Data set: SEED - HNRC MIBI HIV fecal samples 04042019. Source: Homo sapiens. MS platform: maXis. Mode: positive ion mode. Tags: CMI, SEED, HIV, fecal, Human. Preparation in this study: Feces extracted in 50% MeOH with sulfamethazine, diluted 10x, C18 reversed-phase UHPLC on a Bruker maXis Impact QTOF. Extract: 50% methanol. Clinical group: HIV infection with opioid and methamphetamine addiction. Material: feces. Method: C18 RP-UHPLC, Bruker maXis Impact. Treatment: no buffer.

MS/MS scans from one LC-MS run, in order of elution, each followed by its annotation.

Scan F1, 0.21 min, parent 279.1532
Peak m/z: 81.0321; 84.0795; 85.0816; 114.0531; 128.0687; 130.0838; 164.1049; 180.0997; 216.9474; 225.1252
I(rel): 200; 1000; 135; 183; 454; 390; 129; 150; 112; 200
ann: C5H5O+ loss of C6H18N2O5; C5H10N+ loss of C6H13NO6; -; C5H8NO2+ loss of C6H15NO4; C6H10NO2+ loss of C5H13NO4; C6H12NO2+ loss of C5H11NO4; C10H14NO+ loss of CH9NO5; C10H14NO2+ loss of CH9NO4; -; -
Result: Likely formula C11H22N2O6 ([M+H]+, ion C11H23N2O6+).
Ranked candidates for C11H22N2O6 [M+H]+: 0.44 NC(CCCCNCC(=O)C(O)C(O)CO)C(=O)O; 0.07 NC(CCCCNCC1(O)OCC(O)C1O)C(=O)O; 0.49 none of these

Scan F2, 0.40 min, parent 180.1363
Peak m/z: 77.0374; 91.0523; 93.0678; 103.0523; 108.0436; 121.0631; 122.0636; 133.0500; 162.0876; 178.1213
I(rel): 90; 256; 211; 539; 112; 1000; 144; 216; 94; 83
ann: C6H5+ loss of C5H13NO; C7H7+ loss of C4H11NO; C7H9+ loss of C4H9NO; C8H7+ loss of C3H11NO; C6H6NO+ loss of C5H12; C8H9O+ loss of C3H9N; -; -; -; -
Result: Ion formula C11H18NO+; adduct and structure open.

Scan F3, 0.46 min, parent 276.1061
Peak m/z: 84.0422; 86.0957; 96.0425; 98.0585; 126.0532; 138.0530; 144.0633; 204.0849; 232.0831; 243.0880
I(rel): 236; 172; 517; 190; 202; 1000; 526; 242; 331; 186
ann: -; C5H12N+ loss of C6H6O7; C5H6NO+ loss of C6H12O6; C5H8NO+ loss of C6H10O6; C6H8NO2+ loss of C5H10O5; C7H8NO2+ loss of C4H10O5; C6H10NO3+ loss of C5H8O4; C8H14NO5+ loss of C3H4O2; -; -
Result: Ion formula C11H18NO7+; adduct and structure open.
Ranked candidates: 0.43 N-Acetylmuramic Acid, CC(=O)NC1C(O)OC(CO)C(O)C1OC(C)C(=O)O as [M+H-H2O]+; 0.13 (5-acetamido-3,4,6-trihydroxyoxan-2-yl)methyl prop-2-enoate, C=CC(=O)OCC1OC(O)C(NC(C)=O)C(O)C1O as [M+H]+; 0.04 2-Acetamido-4-O-(1-carboxyethyl)-2-deoxyglucose, CC(=O)NC1C(O)OC(CO)C(OC(C)C(=O)O)C1O as [M+H-H2O]+; 0.40 none of these

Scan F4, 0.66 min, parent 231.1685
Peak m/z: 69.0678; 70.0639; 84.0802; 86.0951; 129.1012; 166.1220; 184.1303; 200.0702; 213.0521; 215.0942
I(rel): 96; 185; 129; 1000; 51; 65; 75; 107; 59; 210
ann: -; C4H8N+ loss of C7H15NO3; C5H10N+ loss of C6H13NO3; C5H12N+ loss of C6H11NO3; C6H13N2O+ loss of C5H10O2; -; C10H18NO2+ loss of CH5NO; -; -; -
Result: Likely formula C11H22N2O3 ([M+H]+, ion C11H23N2O3+). Likely class: Carboxylic acids and derivatives.

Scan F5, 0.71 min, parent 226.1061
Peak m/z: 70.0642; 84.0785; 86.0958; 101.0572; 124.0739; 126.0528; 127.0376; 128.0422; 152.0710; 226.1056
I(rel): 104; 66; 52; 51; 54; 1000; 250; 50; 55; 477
ann: C4H8N+ loss of C7H8O4; -; C5H12N+ loss of C6H4O4; -; C7H10NO+ loss of C4H6O3; C6H8NO2+ loss of C5H8O2; C6H7O3+ loss of C5H9NO; -; -; C11H16NO4+ precursor
Result: Likely formula C11H15NO4 ([M+H]+, ion C11H16NO4+).
Ranked candidates for C11H15NO4 [M+H]+: 0.22 5-(3-hydroxy-2-methyl-4-oxo-1-pyridinyl)pentanoic acid, Cc1c(O)c(=O)ccn1CCCCC(=O)O; 0.78 none of these

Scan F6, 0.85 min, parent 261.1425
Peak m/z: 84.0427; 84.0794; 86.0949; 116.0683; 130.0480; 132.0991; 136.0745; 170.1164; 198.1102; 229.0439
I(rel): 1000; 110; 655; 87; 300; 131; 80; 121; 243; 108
ann: C4H6NO+ loss of C7H15NO4; -; C5H12N+ loss of C6H9NO5; -; C5H8NO3+ loss of C6H13NO2; -; -; C9H16NO2+ loss of C2H5NO3; C10H16NO3+ loss of CH5NO2; -
Result: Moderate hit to gamma-Glutamylleucine, CC(C)CC(NC(=O)CCC(N)C(=O)O)C(=O)O; C11H20N2O5 as [M+H]+. The formula is firmer than the structure.

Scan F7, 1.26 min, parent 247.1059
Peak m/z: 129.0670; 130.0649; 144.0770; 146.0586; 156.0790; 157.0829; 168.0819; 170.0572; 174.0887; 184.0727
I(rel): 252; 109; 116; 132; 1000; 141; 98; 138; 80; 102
ann: -; -; -; C9H8NO+ loss of C4H7NO2; C11H10N+ loss of C2H5NO3; -; -; C11H8NO+ loss of C2H7NO2; C11H12NO+ loss of C2H3NO2; C12H10NO+ loss of CH5NO2
Result: Likely formula C13H14N2O3 ([M+H]+, ion C13H15N2O3+).
Ranked candidates for C13H14N2O3 [M+H]+: 0.38 O=C(O)C1Cc2c([nH]c3ccccc23)C(CO)N1; 0.04 3-(2-acetyl-1H-indol-3-yl)-2-aminopropanoic acid, CC(=O)c1[nH]c2ccccc2c1CC(N)C(=O)O; 0.03 3-(3-acetylindol-3-yl)-2-aminopropanoic acid, CC(=O)C1(CC(N)C(=O)O)C=Nc2ccccc21; 0.55 none of these

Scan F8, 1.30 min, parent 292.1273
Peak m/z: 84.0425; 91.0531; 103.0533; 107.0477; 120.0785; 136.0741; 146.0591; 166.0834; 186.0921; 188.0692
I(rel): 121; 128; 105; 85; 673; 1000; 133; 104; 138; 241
ann: C4H6NO+; C7H7+; C8H7+ loss of C6H11N3O4; C7H7O+ loss of C7H11N3O3; C8H10N+ loss of C6H8N2O4; C8H10NO+ loss of C6H8N2O3; C9H8NO+ loss of C5H10N2O3; C9H12NO2+ loss of C5H6N2O2; -; C11H10NO2+ loss of C3H8N2O2
Result: Ion formula C14H18N3O4+; adduct and structure open.
Ranked candidates for C14H17N3O4 [M+H]+: 0.30 NC(CO)C(=O)NC(Cc1c[nH]c2ccccc12)C(=O)O; 0.03 Trp-Ser, NC(Cc1c[nH]c2ccccc12)C(=O)NC(CO)C(=O)O; 0.67 none of these

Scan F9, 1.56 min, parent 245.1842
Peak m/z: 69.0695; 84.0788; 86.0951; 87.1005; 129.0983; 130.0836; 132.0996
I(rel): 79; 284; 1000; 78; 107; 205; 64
ann: -; C5H10N+ loss of C7H15NO3; C5H12N+ loss of C7H13NO3; -; -; -; C6H14NO2+ loss of C6H11NO
Result: Level 3: C12H24N2O3 | [M+H]+ | Leucylleucine or isomer | CC(C)CC(N)C(=O)NC(CC(C)C)C(=O)O The isomer H-Leu-Ile-OH (CCC(C)C(NC(=O)C(N)CC(C)C)C(=O)O) fits about as well.

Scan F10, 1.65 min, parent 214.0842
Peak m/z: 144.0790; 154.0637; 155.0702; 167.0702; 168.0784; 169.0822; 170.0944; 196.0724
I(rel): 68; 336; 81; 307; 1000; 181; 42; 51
ann: C10H10N+ loss of C3H2O2; C11H8N+ loss of C2H4O2; -; C12H9N+•; C12H10N+ loss of CH2O2; -; C12H12N+ loss of CO2; C13H10NO+ loss of H2O
Result: Likely formula C13H11NO2 ([M+H]+, ion C13H12NO2+).
Ranked candidates for C13H11NO2 [M+H]+: 0.06 5-(1H-indol-3-yl)penta-2,4-dienoic acid, O=C(O)C=CC=Cc1c[nH]c2ccccc12; 0.05 2-(3H-pyrrolo[1,2-a]indol-3-yl)acetic acid, O=C(O)CC1C=Cn2c1cc1ccccc12; 0.89 none of these

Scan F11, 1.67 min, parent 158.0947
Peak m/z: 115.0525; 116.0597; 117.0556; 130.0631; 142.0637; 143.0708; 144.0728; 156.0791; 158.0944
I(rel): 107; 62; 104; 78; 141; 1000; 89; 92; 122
ann: C9H7+ loss of C2H5N; -; C8H7N+•; C9H8N+ loss of C2H4; C10H8N+ loss of CH4; C10H9N+•; -; -; C11H12N+ precursor
Result: Ion formula C11H12N+; adduct and structure open. May be an in-source fragment.

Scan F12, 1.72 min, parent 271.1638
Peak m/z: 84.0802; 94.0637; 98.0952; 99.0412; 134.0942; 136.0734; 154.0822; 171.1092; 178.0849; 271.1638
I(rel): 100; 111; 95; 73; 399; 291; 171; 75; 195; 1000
ann: C5H10N+ loss of C8H13NO4; C6H8N+ loss of C7H15NO4; C6H12N+ loss of C7H11NO4; -; C9H12N+ loss of C4H11NO4; C8H10NO+ loss of C5H13NO3; -; -; C10H12NO2+ loss of C3H11NO2; C13H23N2O4+ precursor
Result: Best ion formula, uncertain: C13H23N2O4+.
